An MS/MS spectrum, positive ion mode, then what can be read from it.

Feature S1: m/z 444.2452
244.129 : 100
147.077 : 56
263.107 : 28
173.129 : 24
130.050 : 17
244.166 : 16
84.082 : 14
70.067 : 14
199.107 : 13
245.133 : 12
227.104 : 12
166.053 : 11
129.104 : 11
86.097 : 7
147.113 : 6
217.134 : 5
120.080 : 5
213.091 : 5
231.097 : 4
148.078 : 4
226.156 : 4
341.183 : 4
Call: C19H34N5O7+; most likely C19H33N5O7 as [M+H]+. No structure assigned. Observed at 2.1 min.
Assigned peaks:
84.082: C5H10N+
86.097: C5H12N+
120.080: C8H10N+
129.104: C6H13N2O+
130.050: C5H8NO3+
147.077: C5H11N2O3+
147.113: C6H15N2O2+
166.053: C11H6N2+•
173.129: C8H17N2O2+
199.107: C9H15N2O3+
213.091: C14H13O2+
217.134: C13H17N2O+
226.156: C11H20N3O2+
227.104: C10H15N2O4+
244.129: C10H18N3O4+
244.166: C11H22N3O3+
341.183: C15H25N4O5+
Structure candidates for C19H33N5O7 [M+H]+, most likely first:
0.06 CCC(C)C(NC(=O)C(N)CO)C(=O)N1CCCC1C(=O)NC(CCC(N)=O)C(=O)O (in silico)
0.04 CC(C)CC(NC(=O)C(N)CO)C(=O)N1CCCC1C(=O)NC(CCC(N)=O)C(=O)O (in silico)
0.90 none of these

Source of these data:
Source: Escherichia coli
Acquired on: impact HD
Extract: methanol-water (4:1)
Dataset: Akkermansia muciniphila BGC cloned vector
